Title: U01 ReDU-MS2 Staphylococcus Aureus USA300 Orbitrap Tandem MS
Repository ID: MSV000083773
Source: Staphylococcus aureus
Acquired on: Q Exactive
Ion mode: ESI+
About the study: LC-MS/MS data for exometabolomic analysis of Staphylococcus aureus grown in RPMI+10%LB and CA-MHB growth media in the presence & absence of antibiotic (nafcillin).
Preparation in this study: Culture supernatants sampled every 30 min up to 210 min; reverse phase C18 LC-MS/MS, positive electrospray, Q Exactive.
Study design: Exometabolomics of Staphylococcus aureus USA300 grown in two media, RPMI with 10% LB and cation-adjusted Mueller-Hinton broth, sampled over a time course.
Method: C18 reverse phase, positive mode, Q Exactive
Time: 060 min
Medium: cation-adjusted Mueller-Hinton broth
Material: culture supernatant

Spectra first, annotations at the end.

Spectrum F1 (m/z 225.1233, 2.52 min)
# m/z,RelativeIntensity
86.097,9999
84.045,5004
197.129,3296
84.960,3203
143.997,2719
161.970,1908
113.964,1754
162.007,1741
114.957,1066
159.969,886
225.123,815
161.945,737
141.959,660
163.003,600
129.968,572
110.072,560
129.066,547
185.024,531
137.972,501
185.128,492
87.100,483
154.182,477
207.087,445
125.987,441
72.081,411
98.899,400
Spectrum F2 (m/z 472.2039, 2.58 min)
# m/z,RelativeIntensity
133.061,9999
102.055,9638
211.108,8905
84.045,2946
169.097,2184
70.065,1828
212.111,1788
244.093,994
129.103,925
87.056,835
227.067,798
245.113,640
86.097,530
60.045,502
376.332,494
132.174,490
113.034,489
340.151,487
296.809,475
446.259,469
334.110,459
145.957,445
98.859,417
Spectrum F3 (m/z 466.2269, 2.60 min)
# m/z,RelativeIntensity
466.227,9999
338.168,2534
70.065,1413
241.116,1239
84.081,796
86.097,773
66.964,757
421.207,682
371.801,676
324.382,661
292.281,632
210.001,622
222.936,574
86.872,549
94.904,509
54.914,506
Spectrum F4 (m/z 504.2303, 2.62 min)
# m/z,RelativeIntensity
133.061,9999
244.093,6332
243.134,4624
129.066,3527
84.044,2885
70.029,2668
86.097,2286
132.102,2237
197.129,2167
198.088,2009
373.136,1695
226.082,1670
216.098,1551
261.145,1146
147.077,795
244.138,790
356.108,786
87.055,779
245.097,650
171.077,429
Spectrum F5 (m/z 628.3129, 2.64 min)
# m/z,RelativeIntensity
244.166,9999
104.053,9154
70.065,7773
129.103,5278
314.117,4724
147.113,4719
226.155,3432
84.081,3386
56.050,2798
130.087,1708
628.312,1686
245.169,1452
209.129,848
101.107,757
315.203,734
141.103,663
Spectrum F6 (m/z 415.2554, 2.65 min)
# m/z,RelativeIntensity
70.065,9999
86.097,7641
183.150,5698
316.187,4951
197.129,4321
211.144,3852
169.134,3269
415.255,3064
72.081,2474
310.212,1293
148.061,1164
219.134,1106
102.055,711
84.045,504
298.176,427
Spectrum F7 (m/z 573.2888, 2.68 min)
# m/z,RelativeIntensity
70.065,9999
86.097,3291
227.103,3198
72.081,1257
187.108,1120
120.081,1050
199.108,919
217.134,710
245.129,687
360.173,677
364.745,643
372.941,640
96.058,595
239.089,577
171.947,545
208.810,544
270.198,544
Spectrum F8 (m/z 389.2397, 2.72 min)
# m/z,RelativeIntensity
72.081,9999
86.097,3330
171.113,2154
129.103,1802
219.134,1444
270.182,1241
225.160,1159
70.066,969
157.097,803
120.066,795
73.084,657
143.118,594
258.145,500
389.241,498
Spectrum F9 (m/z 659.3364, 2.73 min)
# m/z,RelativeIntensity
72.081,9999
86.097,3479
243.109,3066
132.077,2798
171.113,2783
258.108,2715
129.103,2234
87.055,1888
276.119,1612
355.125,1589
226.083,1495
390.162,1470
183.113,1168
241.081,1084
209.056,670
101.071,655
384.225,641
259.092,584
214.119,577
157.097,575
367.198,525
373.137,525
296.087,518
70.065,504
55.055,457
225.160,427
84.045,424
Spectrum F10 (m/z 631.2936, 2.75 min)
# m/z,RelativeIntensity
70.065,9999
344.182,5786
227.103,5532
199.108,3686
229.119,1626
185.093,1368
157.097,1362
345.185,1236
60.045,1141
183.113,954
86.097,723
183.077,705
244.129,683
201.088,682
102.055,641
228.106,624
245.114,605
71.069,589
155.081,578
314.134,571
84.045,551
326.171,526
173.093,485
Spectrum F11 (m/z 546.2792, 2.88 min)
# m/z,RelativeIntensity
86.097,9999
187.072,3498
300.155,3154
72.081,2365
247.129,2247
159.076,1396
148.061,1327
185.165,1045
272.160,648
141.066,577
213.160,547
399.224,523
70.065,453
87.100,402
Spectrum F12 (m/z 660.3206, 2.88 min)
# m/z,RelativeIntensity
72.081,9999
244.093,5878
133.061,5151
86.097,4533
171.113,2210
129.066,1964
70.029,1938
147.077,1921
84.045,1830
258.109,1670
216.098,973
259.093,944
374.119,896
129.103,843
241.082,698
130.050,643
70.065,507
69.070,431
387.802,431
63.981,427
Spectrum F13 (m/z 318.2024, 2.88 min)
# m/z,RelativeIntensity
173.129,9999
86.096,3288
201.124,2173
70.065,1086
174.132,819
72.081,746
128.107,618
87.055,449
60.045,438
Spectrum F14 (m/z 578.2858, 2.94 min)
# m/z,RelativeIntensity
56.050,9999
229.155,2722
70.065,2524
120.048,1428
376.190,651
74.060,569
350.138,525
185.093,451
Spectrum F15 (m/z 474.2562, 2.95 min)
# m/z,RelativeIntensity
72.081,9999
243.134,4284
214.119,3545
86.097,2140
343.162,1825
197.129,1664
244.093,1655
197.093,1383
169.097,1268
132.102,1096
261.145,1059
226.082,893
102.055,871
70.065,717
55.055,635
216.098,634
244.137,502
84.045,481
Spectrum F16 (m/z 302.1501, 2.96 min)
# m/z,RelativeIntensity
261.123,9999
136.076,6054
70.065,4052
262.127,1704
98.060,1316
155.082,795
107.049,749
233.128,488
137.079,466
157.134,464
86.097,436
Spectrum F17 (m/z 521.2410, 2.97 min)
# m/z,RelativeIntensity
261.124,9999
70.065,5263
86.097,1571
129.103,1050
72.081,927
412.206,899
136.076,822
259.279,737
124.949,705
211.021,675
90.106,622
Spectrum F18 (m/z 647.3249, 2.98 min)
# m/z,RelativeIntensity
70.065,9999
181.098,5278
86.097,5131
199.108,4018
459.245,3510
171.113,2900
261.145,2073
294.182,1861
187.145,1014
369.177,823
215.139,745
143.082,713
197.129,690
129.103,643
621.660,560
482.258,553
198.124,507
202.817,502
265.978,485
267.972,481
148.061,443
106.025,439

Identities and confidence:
F1 (225.1233): Ion formula C11H17N2O3+; adduct and structure open.
Possible structures for C11H18N2O4 [M+H-H2O]+ (probability): 7% CC(C)CC1NC(=O)C(CCC(=O)O)NC1=O; 3% Pyroglutamylleucine, CC(C)CC(NC(=O)C1CCC(=O)N1)C(=O)O; 90% not listed
Peaks: 225.123 C11H17N2O3+ precursor; 197.129 C10H17N2O2+ (CO lost); 129.066 C5H9N2O2+ (C6H8O lost); 86.097 C5H12N+; 84.045 C4H6NO+; 72.081 C4H10N+
F2 (472.2039): Ion C19H30N5O9+, likely [M+H]+ of C19H29N5O9; structure open. Likely class: Carboxylic acids and derivatives.
Peaks: 340.151 C15H22N3O6+; 244.093 C9H14N3O5+; 227.067 C9H11N2O5+; 211.108 C10H15N2O3+; 169.097 C8H13N2O2+; 133.061 C4H9N2O3+; 129.103 C6H13N2O+; 113.034 C4H5N2O2+; 102.055 C4H8NO2+; 87.056 C3H7N2O+; 86.097 C5H12N+; 84.045 C4H6NO+; 70.065 C4H8N+; 60.045 C2H6NO+
F3 (466.2269): Ion C19H33N5NaO7+, likely [M+Na]+ of C19H33N5O7; structure open. This ion alone may not settle the call.
Peaks: 466.227 C19H33N5NaO7+ precursor; 421.207 C18H30N4NaO6+ (CH3NO lost); 338.168 C11H24N5O7+; 241.116 C9H18N2NaO4+; 210.001 C6H5NNaO6+; 86.097 C5H12N+; 84.081 C5H10N+; 70.065 C4H8N+
F4 (504.2303): Ion C20H34N5O10+, likely [M+H]+ of C20H33N5O10; structure open. Estimated probability 0.97.
Peaks: 373.136 C14H21N4O8+; 261.145 C11H21N2O5+; 244.093 C9H14N3O5+; 243.134 C11H19N2O4+; 226.082 C9H12N3O4+; 216.098 C8H14N3O4+; 198.088 C8H12N3O3+; 197.129 C10H17N2O2+; 171.077 C7H11N2O3+; 147.077 C5H11N2O3+; 133.061 C4H9N2O3+; 132.102 C6H14NO2+; 129.066 C5H9N2O2+; 87.055 C3H7N2O+; 86.097 C5H12N+; 84.044 C4H6NO+; 70.029 C3H4NO+
F5 (628.3129): Ion C27H46N7O8S+, likely [M+H]+ of C27H45N7O8S; structure open. Likely class: Polypeptides.
Possible structures for C27H45N7O8S [M+H]+ (probability): 14% CSCCC(NC(=O)C(C)NC(=O)C1CCC(=O)N1)C(=O)NC(C)C(=O)N1CCCC1C(=O)NC(CCCCN)C(=O)O (in silico); 86% not listed
Peaks: 628.312 C27H46N7O8S+ precursor; 315.203 C14H27N4O4+; 244.166 C11H22N3O3+; 226.155 C11H20N3O2+; 209.129 C11H17N2O2+; 147.113 C6H15N2O2+; 141.103 C7H13N2O+; 130.087 C6H12NO2+; 129.103 C6H13N2O+; 104.053 C4H10NS+; 101.107 C5H13N2+; 84.081 C5H10N+; 70.065 C4H8N+; 56.050 C3H6N+
F6 (415.2554): Ion C19H35N4O6+, likely [M+H]+ of C19H34N4O6; structure open.
Possible structures for C19H34N4O6 [M+H]+ (probability): 8% CC(C)CC(NC(=O)C1CCCN1C(=O)C(N)C(C)C)C(=O)NC(CO)C(=O)O (in silico); 6% CCC(C)C(NC(=O)C1CCCN1C(=O)C(N)C(C)C)C(=O)NC(CO)C(=O)O (in silico); 86% not listed
Peaks: 415.255 C19H35N4O6+ precursor; 316.187 C14H26N3O5+ (C5H9NO lost); 310.212 C16H28N3O3+; 298.176 C14H24N3O4+; 219.134 C9H19N2O4+; 211.144 C11H19N2O2+; 197.129 C10H17N2O2+; 183.150 C10H19N2O+; 169.134 C9H17N2O+; 148.061 C5H10NO4+; 102.055 C4H8NO2+; 86.097 C5H12N+; 84.045 C4H6NO+; 72.081 C4H10N+; 70.065 C4H8N+
F7 (573.2888): Ion C24H41N6O10+, likely [M+H]+ of C24H40N6O10; structure open.
Possible structures for C24H40N6O10 [M+H]+ (probability): 9% CC(C)CC(NC(=O)C(CCC(=O)O)NC(=O)C1CCCN1)C(=O)NC(CC(N)=O)C(=O)NC(C(=O)O)C(C)O (in silico); 3% CCC(C)C(NC(=O)C(CCC(=O)O)NC(=O)C1CCCN1)C(=O)NC(CC(N)=O)C(=O)NC(C(=O)O)C(C)O (in silico); 88% not listed
Peaks: 360.173 C10H26N5O9+; 245.129 C14H17N2O2+; 239.089 C8H11N6O3+; 227.103 C10H15N2O4+; 217.134 C13H17N2O+; 199.108 C9H15N2O3+; 187.108 C8H15N2O3+; 120.081 C8H10N+; 86.097 C5H12N+; 72.081 C4H10N+; 70.065 C4H8N+
F8 (389.2397): Ion C17H33N4O6+, likely [M+H]+ of C17H32N4O6; structure open.
Possible structures for C17H32N4O6 [M+H]+ (probability): 12% CCC(C)C(N)C(=O)NCC(=O)NC(C(=O)NC(C(=O)O)C(C)O)C(C)C (in silico); 88% not listed
Peaks: 389.241 C17H33N4O6+ precursor; 270.182 C13H24N3O3+; 258.145 C11H20N3O4+; 225.160 C12H21N2O2+; 219.134 C9H19N2O4+; 171.113 C8H15N2O2+; 157.097 C7H13N2O2+; 143.118 C7H15N2O+; 129.103 C6H13N2O+; 120.066 C4H10NO3+; 86.097 C5H12N+; 72.081 C4H10N+; 70.066 C4H8N+
F9 (659.3364): Ion C27H47N8O11+, likely [M+H]+ of C27H46N8O11; structure open. Likely class: Polypeptides. Estimated probability 0.99.
Peaks: 390.162 C14H24N5O8+; 384.225 C17H30N5O5+; 373.137 C14H21N4O8+; 296.087 C12H14N3O6+; 276.119 C10H18N3O6+; 259.092 C10H15N2O6+; 258.108 C10H16N3O5+; 241.081 C8H11N5O4+•; 226.083 C9H12N3O4+; 225.160 C12H21N2O2+; 214.119 C9H16N3O3+; 209.056 C9H9N2O4+; 183.113 C9H15N2O2+; 171.113 C8H15N2O2+; 157.097 C7H13N2O2+; 132.077 C4H10N3O2+; 129.103 C6H13N2O+; 101.071 C4H9N2O+; 87.055 C3H7N2O+; 86.097 C5H12N+; 84.045 C4H6NO+; 72.081 C4H10N+; 70.065 C4H8N+; 55.055 C4H7+
F10 (631.2936): Ion C26H43N6O12+, likely [M+H]+ of C26H42N6O12; structure open.
Peaks: 344.182 C15H26N3O6+; 314.134 C13H20N3O6+; 245.114 C10H17N2O5+; 244.129 C10H18N3O4+; 229.119 C10H17N2O4+; 227.103 C10H15N2O4+; 201.088 C8H13N2O4+; 199.108 C9H15N2O3+; 185.093 C8H13N2O3+; 183.113 C9H15N2O2+; 183.077 C8H11N2O3+; 173.093 C7H13N2O3+; 157.097 C7H13N2O2+; 155.081 C7H11N2O2+; 102.055 C4H8NO2+; 86.097 C5H12N+; 84.045 C4H6NO+; 70.065 C4H8N+; 60.045 C2H6NO+
F11 (546.2792): Ion C23H40N5O10+, likely [M+H]+ of C23H39N5O10; structure open. Likely class: Carboxylic acids and derivatives. Estimated probability 0.98.
Possible structures for C23H39N5O10 [M+H]+ (probability): 13% CCC(C)C(NC(=O)C(CCC(=O)O)NC(=O)CN)C(=O)NC(C(=O)NC(CCC(=O)O)C(=O)O)C(C)C (in silico); 87% not listed
Peaks: 300.155 C13H22N3O5+; 272.160 C12H22N3O4+; 247.129 C10H19N2O5+; 213.160 C11H21N2O2+; 187.072 C7H11N2O4+; 185.165 C10H21N2O+; 159.076 C6H11N2O3+; 148.061 C5H10NO4+; 141.066 C6H9N2O2+; 86.097 C5H12N+; 72.081 C4H10N+; 70.065 C4H8N+
F12 (660.3206): Ion C27H46N7O12+, likely [M+H]+ of C27H45N7O12; structure open. Estimated probability 0.94.
Peaks: 259.093 C10H15N2O6+; 258.109 C10H16N3O5+; 244.093 C9H14N3O5+; 241.082 C10H13N2O5+; 216.098 C8H14N3O4+; 171.113 C8H15N2O2+; 147.077 C5H11N2O3+; 133.061 C4H9N2O3+; 130.050 C5H8NO3+; 129.103 C6H13N2O+; 129.066 C5H9N2O2+; 86.097 C5H12N+; 84.045 C4H6NO+; 72.081 C4H10N+; 70.065 C4H8N+; 70.029 C3H4NO+; 69.070 C5H9+
F13 (318.2024): Ion C14H28N3O5+, likely [M+H]+ of C14H27N3O5; structure open. Likely class: Carboxylic acids and derivatives.
Possible structures for C14H27N3O5 [M+H]+ (probability): 35% Ser-Ile-Val, CCC(C)C(NC(=O)C(N)CO)C(=O)NC(C(=O)O)C(C)C; 11% Ser-Leu-Val, CC(C)CC(NC(=O)C(N)CO)C(=O)NC(C(=O)O)C(C)C; 54% not listed
Peaks: 201.124 C9H17N2O3+; 173.129 C8H17N2O2+; 128.107 C7H14NO+; 87.055 C3H7N2O+; 86.096 C5H12N+; 72.081 C4H10N+; 70.065 C4H8N+; 60.045 C2H6NO+
F14 (578.2858): Ion C24H44N5O9S+, likely [M+H]+ of C24H43N5O9S; structure open. Likely class: Polypeptides. Estimated probability 0.99.
Possible structures for C24H43N5O9S [M+H]+ (probability): 10% CC(C)CC(NC(=O)C1CCCN1C(=O)C(CCS(C)=O)NC(=O)C(NC(=O)C(N)C(C)O)C(C)O)C(=O)O (in silico); 3% CCC(C)C(NC(=O)C1CCCN1C(=O)C(CCS(C)=O)NC(=O)C(NC(=O)C(N)C(C)O)C(C)O)C(=O)O (in silico); 87% not listed
Peaks: 376.190 C16H30N3O5S+; 350.138 C13H24N3O6S+; 229.155 C11H21N2O3+; 185.093 C8H13N2O3+; 120.048 C4H10NOS+; 74.060 C3H8NO+; 70.065 C4H8N+; 56.050 C3H6N+
F15 (474.2562): Ion C20H36N5O8+, likely [M+H]+ of C20H35N5O8; structure open.
Possible structures for C20H35N5O8 [M+H]+ (probability): 10% CC(C)CC(NC(=O)C(CCC(=O)O)NC(=O)C(CC(N)=O)NC(=O)C(N)C(C)C)C(=O)O (in silico); 5% CCC(C)C(NC(=O)C(CCC(=O)O)NC(=O)C(CC(N)=O)NC(=O)C(N)C(C)C)C(=O)O (in silico); 85% not listed
Peaks: 343.162 C14H23N4O6+; 261.145 C11H21N2O5+; 244.093 C9H14N3O5+; 243.134 C11H19N2O4+; 226.082 C9H12N3O4+; 216.098 C8H14N3O4+; 214.119 C9H16N3O3+; 197.129 C10H17N2O2+; 197.093 C9H13N2O3+; 169.097 C8H13N2O2+; 132.102 C6H14NO2+; 102.055 C4H8NO2+; 86.097 C5H12N+; 84.045 C4H6NO+; 72.081 C4H10N+; 70.065 C4H8N+; 55.055 C4H7+
F16 (302.1501): Best ion formula, uncertain: C16H20N3O3+. Estimated probability 0.51.
Peaks: 261.123 C14H17N2O3+ (C2H3N lost); 233.128 C13H17N2O2+ (C3H3NO lost); 155.082 C7H11N2O2+; 136.076 C8H10NO+; 107.049 C7H7O+; 98.060 C5H8NO+; 86.097 C5H12N+; 70.065 C4H8N+
F17 (521.2410): Ion formula C28H33N4O6+; adduct and structure open. Likely class: Carboxylic acids and derivatives.
Peaks: 261.124 C14H17N2O3+; 136.076 C8H10NO+; 129.103 C6H13N2O+; 86.097 C5H12N+; 72.081 C4H10N+; 70.065 C4H8N+
F18 (647.3249): Ion C27H47N6O12+, likely [M+H]+ of C27H46N6O12; structure open. Likely class: Polypeptides. Estimated probability 0.99.
Peaks: 294.182 C15H24N3O3+; 265.978 C6H4NO11+; 261.145 C11H21N2O5+; 215.139 C10H19N2O3+; 199.108 C9H15N2O3+; 198.124 C9H16N3O2+; 197.129 C10H17N2O2+; 187.145 C9H19N2O2+; 181.098 C9H13N2O2+; 171.113 C8H15N2O2+; 148.061 C5H10NO4+; 143.082 C6H11N2O2+; 129.103 C6H13N2O+; 86.097 C5H12N+; 70.065 C4H8N+
